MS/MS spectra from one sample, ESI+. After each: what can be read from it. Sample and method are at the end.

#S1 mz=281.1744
  281.1734,52 <C16H25O4+ (precursor)>
  263.1641,64 <C16H23O3+>
  245.1536,34 <C16H21O2+>
  205.1222,26 <C13H17O2+>
  153.0545,29
  137.0961,27
  133.1012,30
  123.0806,100
  121.1013,60
  119.0857,27 <C9H11+>
  109.1014,39 <C8H13+>
  109.0651,34 <C7H9O+>
  107.0858,43 <C8H11+>
  95.0860,38 <C7H11+>
Assignment: Level 3: related to the [M+H-H2O]+ ion of Dihydroartemisinin, CC1CCC2C(C)C(O)OC3OC4(C)CCC1C32OO4, with +CH2 (+14.0157 Da). (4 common, 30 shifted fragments) That gives C16H25O4+. The link is tentative. It comes off at 8.0 min.

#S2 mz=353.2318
  353.2308,18 <C20H33O5+ (precursor)>
  179.1065,18 <C11H15O2+>
  139.0753,56 <C8H11O2+>
  137.0961,40
  133.1013,19
  123.0806,100
  121.1013,38
  119.0857,24 <C9H11+>
  109.1015,39 <C8H13+>
  109.0651,24 <C7H9O+>
  107.0859,28 <C8H11+>
  99.0445,20 <C5H7O2+>
  97.0653,39 <C6H9O+>
  95.0860,40 <C7H11+>
Assignment: Ion formula C20H33O5+; adduct and structure open. Estimated probability 1.00. It comes off at 8.9 min.

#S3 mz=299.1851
  153.1273,45 <C10H17O+>
  147.0651,24 <C6H11O4+>
  135.1168,56 <C10H15+>
  129.0547,60 <C6H9O3+>
  123.0806,38
  121.1013,26
  111.0443,100 <C6H7O2+>
  109.1015,34 <C8H13+>
  107.0858,36 <C8H11+>
  101.0601,85 <C5H9O2+>
  97.0652,26 <C6H9O+>
  95.0860,38 <C7H11+>
  93.0704,22 <C7H9+>
  83.0497,27 <C5H7O+>
Assignment: Ion formula C16H27O5+; adduct and structure open. Estimated probability 1.00. It comes off at 8.4 min.

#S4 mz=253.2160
  217.1945,29
  217.1589,30
  177.1636,51 <C13H21+>
  175.1480,29 <C13H19+>
  137.1324,32 <C10H17+>
  125.0961,32 <C8H13O+>
  123.1169,40 <C9H15+>
  121.1013,85
  119.0857,34 <C9H11+>
  109.1014,100 <C8H13+>
  107.0858,90 <C8H11+>
  95.0859,86 <C7H11+>
  83.0861,29 <C6H11+>
  81.0704,38 <C6H9+>
Assignment: Ion formula C16H29O2+; adduct and structure open. Estimated probability 0.98. It comes off at 8.9 min.

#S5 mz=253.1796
  253.1796,100 <C15H25O3+ (precursor)>
  235.1692,39 <C15H23O2+>
  235.1326,47
  189.1273,55 <C13H17O+>
  177.1274,47 <C12H17O+>
  149.1325,83 <C11H17+>
  137.0961,46
  133.1012,34
  123.0806,55
  121.1013,48
  119.0857,36 <C9H11+>
  109.1014,73 <C8H13+>
  107.0858,48 <C8H11+>
  95.0860,65 <C7H11+>
Assignment: Ion C15H25O3+, likely [M+H]+ of C15H24O3; structure open. Estimated probability 0.76. It comes off at 8.4 min.

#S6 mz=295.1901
  295.1890,33 <C17H27O4+ (precursor)>
  277.1799,35 <C17H25O3+>
  172.1413,68
  171.1381,31 <C10H19O2+>
  159.1168,31 <C12H15+>
  137.0961,36
  123.0807,100
  121.1014,51
  119.0858,30 <C9H11+>
  109.1015,62 <C8H13+>
  109.0651,33 <C7H9O+>
  107.0859,41 <C8H11+>
  97.0653,51 <C6H9O+>
  95.0860,43 <C7H11+>
Assignment: Ion formula C17H27O4+; adduct and structure open. Estimated probability 0.99. It comes off at 8.7 min.

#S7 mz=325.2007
  267.1588,38
  169.0859,65 <C9H13O3+>
  163.1117,29 <C11H15O+>
  139.1117,22 <C9H15O+>
  123.0806,100
  121.1014,70
  119.0857,22 <C9H11+>
  111.0807,20 <C7H11O+>
  109.1015,33 <C8H13+>
  109.0651,52 <C7H9O+>
  107.0858,25 <C8H11+>
  97.0652,26 <C6H9O+>
  95.0860,32 <C7H11+>
  81.0705,20 <C6H9+>
Assignment: Ion formula C18H29O5+; adduct and structure open. Estimated probability 0.99. It comes off at 8.4 min.

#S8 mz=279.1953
  279.1949,68 <C17H27O3+ (precursor)>
  261.1851,51 <C17H25O2+>
  219.1379,36 <C14H19O2+>
  163.1117,37 <C11H15O+>
  159.1168,40 <C12H15+>
  135.1169,36 <C10H15+>
  123.0806,100
  121.1014,57
  119.0857,39 <C9H11+>
  109.1015,88 <C8H13+>
  109.0651,41 <C7H9O+>
  107.0859,59 <C8H11+>
  95.0860,61 <C7H11+>
  81.0705,35 <C6H9+>
Assignment: Ion formula C17H27O3+; adduct and structure open. Estimated probability 1.00. It comes off at 8.7 min.

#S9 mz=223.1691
  223.1690,100 <C14H23O2+ (precursor)>
  205.1587,56 <C14H21O+>
  187.1482,34 <C14H19+>
  165.1274,67 <C11H17O+>
  163.1481,69 <C12H19+>
  163.1117,51 <C11H15O+>
  147.1169,61 <C11H15+>
  145.1012,35 <C11H13+>
  123.0806,50
  121.1014,56
  119.0858,33 <C9H11+>
  109.1015,44 <C8H13+>
  107.0859,70 <C8H11+>
  95.0860,63 <C7H11+>
Assignment: Ion formula C14H23O2+; adduct and structure open. Estimated probability 1.00. It comes off at 8.6 min.

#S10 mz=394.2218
  345.1696,100 <C20H25O5+>
  327.1594,10 <C20H23O4+>
  303.1590,41 <C18H23O4+>
  287.1277,82
  285.1485,35 <C18H21O3+>
  267.1378,7 <C18H19O2+>
  261.1121,36 <C15H17O4+>
  259.1328,32 <C16H19O3+>
  257.1534,9 <C17H21O2+>
  243.1378,9 <C16H19O2+>
  233.1171,11 <C14H17O3+>
  231.1375,6
  231.1015,10 <C14H15O3+>
  219.1016,26 <C13H15O3+>
Assignment: Ion C21H32NO6+, likely [M+NH4]+ of C21H28O6; structure open. Estimated probability 0.98. It comes off at 8.4 min.

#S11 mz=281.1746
  263.1644,35 <C16H23O3+>
  245.1538,42 <C16H21O2+>
  147.1169,29 <C11H15+>
  137.0962,38
  135.1169,31 <C10H15+>
  133.1013,28
  123.0807,100
  121.1014,60
  119.0858,29 <C9H11+>
  111.0444,38 <C6H7O2+>
  109.1015,55 <C8H13+>
  109.0651,27 <C7H9O+>
  107.0859,47 <C8H11+>
  95.0860,52 <C7H11+>
Assignment: Ion formula C16H25O4+; adduct and structure open. Estimated probability 1.00. It comes off at 8.4 min.

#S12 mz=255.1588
  255.1589,10 <C14H23O4+ (precursor)>
  195.1379,100 <C12H19O2+>
  191.1431,4 <C13H19O+>
  167.1429,10 <C11H19O+>
  151.1481,11 <C11H19+>
  149.1325,13 <C11H17+>
  139.0753,14 <C8H11O2+>
  137.0961,11
  125.0962,6 <C8H13O+>
  123.0806,8
  121.1014,5
  109.1015,20 <C8H13+>
  99.0445,8 <C5H7O2+>
  95.0860,11 <C7H11+>
Assignment: Ion formula C14H23O4+; adduct and structure open. Estimated probability 0.99. It comes off at 8.4 min.

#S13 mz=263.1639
  263.1629,100 <C16H23O3+ (precursor)>
  245.1537,30 <C16H21O2+>
  227.1428,13 <C16H19O+>
  217.1585,16 <C15H21O+>
  205.1222,30 <C13H17O2+>
  203.1430,14 <C14H19O+>
  201.1637,29
  185.1325,13 <C14H17+>
  159.1168,33 <C12H15+>
  147.1167,22 <C11H15+>
  133.1012,15
  125.0598,17 <C7H9O2+>
  123.0806,84
  121.1013,82
Assignment: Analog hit: Dihydroartemisinin | CC1CCC2C(C)C(O)OC3OC4(C)CCC1C32OO4 | [M+H-2H2O]+ | delta +14.0157 | +CH2. 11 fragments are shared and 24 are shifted. Ion formula C16H23O3+. The formula is firmer than the structure. It comes off at 7.9 min.

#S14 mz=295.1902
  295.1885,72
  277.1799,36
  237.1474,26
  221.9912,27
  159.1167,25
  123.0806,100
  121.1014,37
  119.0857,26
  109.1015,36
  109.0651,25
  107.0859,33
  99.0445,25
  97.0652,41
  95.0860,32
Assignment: Unassigned. It comes off at 7.9 min.

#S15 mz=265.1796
  265.1796,61 <C16H25O3+ (precursor)>
  247.1696,32 <C16H23O2+>
  247.1331,27
  205.1224,70 <C13H17O2+>
  163.1118,37 <C11H15O+>
  149.0962,56
  125.0599,100 <C7H9O2+>
  123.0807,94
  121.1014,28
  121.0650,58 <C8H9O+>
  109.1015,29 <C8H13+>
  107.0859,27 <C8H11+>
  97.0652,47 <C6H9O+>
  95.0860,37 <C7H11+>
Assignment: Ion formula C16H25O3+; adduct and structure open. Estimated probability 1.00. It comes off at 8.0 min.

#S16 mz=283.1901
  265.1800,44 <C16H25O3+>
  247.1695,54 <C16H23O2+>
  151.1481,46 <C11H19+>
  137.0961,46
  125.0962,77 <C8H13O+>
  123.1169,46 <C9H15+>
  123.0806,67
  121.1014,62
  113.0600,56 <C6H9O2+>
  109.1015,100 <C8H13+>
  109.0651,52 <C7H9O+>
  107.0858,66 <C8H11+>
  97.0652,44 <C6H9O+>
  95.0860,79 <C7H11+>
Assignment: Ion formula C16H27O4+; adduct and structure open. Estimated probability 1.00. It comes off at 8.0 min.

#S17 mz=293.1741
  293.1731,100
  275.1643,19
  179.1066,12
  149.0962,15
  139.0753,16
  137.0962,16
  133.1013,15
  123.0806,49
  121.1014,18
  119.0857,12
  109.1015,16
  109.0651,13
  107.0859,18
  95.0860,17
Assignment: No confident match or formula. It comes off at 8.2 min.

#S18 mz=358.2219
  323.1850,50
  305.1746,43
  169.0860,79 <C9H13O3+>
  139.0754,67 <C8H11O2+>
  137.0961,51
  123.0806,89
  113.0600,41 <C6H9O2+>
  111.0807,49 <C7H11O+>
  109.1015,41 <C8H13+>
  109.0651,64 <C7H9O+>
  107.0859,35 <C8H11+>
  99.0445,47 <C5H7O2+>
  97.0652,100 <C6H9O+>
  95.0860,47 <C7H11+>
Assignment: Ion formula C18H32NO6+; adduct and structure open. Estimated probability 1.00. It comes off at 7.8 min.

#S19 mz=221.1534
  221.1534,87 <C14H21O2+ (precursor)>
  203.1432,15 <C14H19O+>
  189.1274,67 <C13H17O+>
  175.1117,14 <C12H15O+>
  165.0910,41 <C10H13O2+>
  163.1117,79 <C11H15O+>
  161.1324,24 <C12H17+>
  161.0960,33 <C11H13O+>
  147.1168,100 <C11H15+>
  133.1012,22
  123.0806,64
  121.1014,88
  119.0858,25 <C9H11+>
  105.0703,15 <C8H9+>
Assignment: Ion formula C14H21O2+; adduct and structure open. Estimated probability 1.00. It comes off at 8.8 min.

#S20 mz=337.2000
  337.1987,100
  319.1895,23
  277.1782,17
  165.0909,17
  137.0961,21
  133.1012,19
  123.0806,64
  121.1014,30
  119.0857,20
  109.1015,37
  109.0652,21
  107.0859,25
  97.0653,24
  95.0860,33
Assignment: Unassigned. It comes off at 8.7 min.

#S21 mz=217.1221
  217.1221,62 <C14H17O2+ (precursor)>
  199.1116,30 <C14H15O+>
  189.1272,40 <C13H17O+>
  175.1116,29 <C12H15O+>
  173.1323,10 <C13H17+>
  171.1167,64 <C13H15+>
  157.1011,60 <C12H13+>
  156.0933,17 <C12H12+•>
  142.0776,9
  133.1012,6
  131.0856,11 <C10H11+>
  119.0857,6 <C9H11+>
  111.0443,100 <C6H7O2+>
  83.0497,10 <C5H7O+>
Assignment: Ion formula C14H17O2+; adduct and structure open. Estimated probability 1.00. It comes off at 8.9 min.

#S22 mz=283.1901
  265.1797,100 <C16H25O3+>
  247.1691,77 <C16H23O2+>
  237.1848,69 <C15H25O2+>
  229.1587,25 <C16H21O+>
  219.1742,51 <C15H23O+>
  151.1117,24 <C10H15O+>
  137.0961,45
  135.1169,32 <C10H15+>
  123.0806,26
  121.1013,30
  111.0807,31 <C7H11O+>
  109.1015,65 <C8H13+>
  107.0859,27 <C8H11+>
  95.0860,34 <C7H11+>
Assignment: Ion formula C16H27O4+; adduct and structure open. Estimated probability 1.00. It comes off at 8.7 min.

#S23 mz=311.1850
  293.2111,38
  139.0753,33 <C8H11O2+>
  137.0961,36
  123.0806,100
  121.1014,44
  115.0756,38 <C6H11O2+>
  113.0600,32 <C6H9O2+>
  111.0807,36 <C7H11O+>
  109.1015,58 <C8H13+>
  109.0651,30 <C7H9O+>
  107.0859,41 <C8H11+>
  99.0445,39 <C5H7O2+>
  97.0652,70 <C6H9O+>
  95.0860,57 <C7H11+>
Assignment: Ion formula C17H27O5+; adduct and structure open. Estimated probability 0.93. It comes off at 8.3 min.

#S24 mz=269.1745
  251.1641,100 <C15H23O3+>
  233.1535,61 <C15H21O2+>
  223.1691,43 <C14H23O2+>
  215.1431,25 <C15H19O+>
  205.1587,41 <C14H21O+>
  147.1168,25 <C11H15+>
  137.0962,25
  123.0807,52
  121.1014,49
  109.1015,45 <C8H13+>
  107.0859,36 <C8H11+>
  97.0653,29 <C6H9O+>
  95.0860,45 <C7H11+>
  81.0705,24 <C6H9+>
Assignment: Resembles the [M+H-H2O]+ spectrum of Dihydroartemisinin (CC1CCC2C(C)C(O)OC3OC4(C)CCC1C32OO4, m/z 267.1591); the precursor differs by +H2. 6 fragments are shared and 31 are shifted. Ion formula C15H25O4+. Probably two more hydrogens (a reduced form); the site is not known. The scaffold is a hypothesis. It comes off at 7.9 min.

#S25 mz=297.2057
  279.1956,70 <C17H27O3+>
  261.1853,64 <C17H25O2+>
  175.1482,64 <C13H19+>
  137.0961,45
  135.1169,64 <C10H15+>
  133.1013,39
  125.0963,40 <C8H13O+>
  123.1170,41 <C9H15+>
  123.0807,100
  121.1014,59
  119.0858,47 <C9H11+>
  109.1015,93 <C8H13+>
  107.0859,58 <C8H11+>
  95.0860,75 <C7H11+>
Assignment: Ion formula C17H29O4+; adduct and structure open. Estimated probability 0.97. It comes off at 8.7 min.

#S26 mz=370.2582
  335.2221,49 <C20H31O4+>
  317.2114,51 <C20H29O3+>
  165.1274,50 <C11H17O+>
  149.0961,52
  137.0960,46
  135.0804,45
  123.0806,100
  121.1014,54
  109.1015,67 <C8H13+>
  109.0651,92 <C7H9O+>
  107.0859,65 <C8H11+>
  97.0652,48 <C6H9O+>
  95.0860,81 <C7H11+>
  83.0861,46 <C6H11+>
Assignment: Ion formula C20H36NO5+; adduct and structure open. Estimated probability 1.00. It comes off at 8.8 min.

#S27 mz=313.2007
  277.1799,66 <C17H25O3+>
  259.1691,46 <C17H23O2+>
  249.1849,48 <C16H25O2+>
  137.0961,37
  133.1012,33
  123.1169,43 <C9H15+>
  123.0806,100
  121.1014,59
  111.0808,43 <C7H11O+>
  109.1015,65 <C8H13+>
  109.0651,53 <C7H9O+>
  107.0859,47 <C8H11+>
  97.0652,47 <C6H9O+>
  95.0860,49 <C7H11+>
Assignment: Ion formula C17H29O5+; adduct and structure open. Estimated probability 0.99. It comes off at 7.9 min.

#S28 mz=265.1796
  265.1792,76 <C16H25O3+ (precursor)>
  247.1693,56 <C16H23O2+>
  247.1329,36
  219.1380,48 <C14H19O2+>
  159.1169,39 <C12H15+>
  149.0961,38
  137.0961,45
  123.0806,100
  121.1014,40
  119.0857,39 <C9H11+>
  109.1015,47 <C8H13+>
  109.0651,36 <C7H9O+>
  107.0858,38 <C8H11+>
  95.0860,48 <C7H11+>
Assignment: Ion formula C16H25O3+; adduct and structure open. Estimated probability 0.99. It comes off at 8.6 min.

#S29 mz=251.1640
  251.1639,79 <C15H23O3+ (precursor)>
  233.1535,59 <C15H21O2+>
  191.1430,43 <C13H19O+>
  173.1325,39 <C13H17+>
  159.1169,39 <C12H15+>
  145.1012,40 <C11H13+>
  133.1012,40
  123.0806,100
  121.1014,58
  119.0857,41 <C9H11+>
  109.1015,62 <C8H13+>
  109.0651,77 <C7H9O+>
  107.0859,43 <C8H11+>
  95.0860,54 <C7H11+>
Assignment: Ion formula C15H23O3+; adduct and structure open. Estimated probability 1.00. It comes off at 8.9 min.

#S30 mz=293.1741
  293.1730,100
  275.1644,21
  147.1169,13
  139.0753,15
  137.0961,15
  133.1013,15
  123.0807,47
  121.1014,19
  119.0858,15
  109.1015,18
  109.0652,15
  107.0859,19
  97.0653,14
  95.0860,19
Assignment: No annotation. It comes off at 8.4 min.

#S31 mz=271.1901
  253.1799,42 <C15H25O3+>
  235.1692,50 <C15H23O2+>
  217.1586,37 <C15H21O+>
  189.1638,52 <C14H21+>
  149.1324,100 <C11H17+>
  133.1012,28
  123.0806,35
  121.1014,35
  119.0857,38 <C9H11+>
  115.0756,25 <C6H11O2+>
  109.1015,93 <C8H13+>
  107.0859,39 <C8H11+>
  97.0653,29 <C6H9O+>
  95.0860,42 <C7H11+>
Assignment: Ion C15H27O4+, likely [M+H]+ of C15H26O4; structure open. Estimated probability 0.91. It comes off at 7.9 min.

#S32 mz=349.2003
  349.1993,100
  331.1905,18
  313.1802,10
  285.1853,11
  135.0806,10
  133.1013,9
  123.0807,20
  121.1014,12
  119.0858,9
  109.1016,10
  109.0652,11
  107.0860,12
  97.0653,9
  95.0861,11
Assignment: No confident match or formula. It comes off at 7.8 min.

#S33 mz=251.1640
  251.1639,50 <C15H23O3+ (precursor)>
  233.1535,32 <C15H21O2+>
  191.1430,35 <C13H19O+>
  187.1481,27 <C14H19+>
  173.1325,22 <C13H17+>
  159.1168,29 <C12H15+>
  147.1168,32 <C11H15+>
  145.1012,23 <C11H13+>
  123.0806,100
  123.0443,65 <C7H7O2+>
  121.1014,26
  119.0858,29 <C9H11+>
  109.1015,25 <C8H13+>
  107.0859,21 <C8H11+>
Assignment: Ion C15H23O3+, likely [M+H]+ of C15H22O3; structure open. Estimated probability 0.79. It comes off at 8.2 min.

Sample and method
Source given for the study: environmental samples
Instrument: Q Exactive
Run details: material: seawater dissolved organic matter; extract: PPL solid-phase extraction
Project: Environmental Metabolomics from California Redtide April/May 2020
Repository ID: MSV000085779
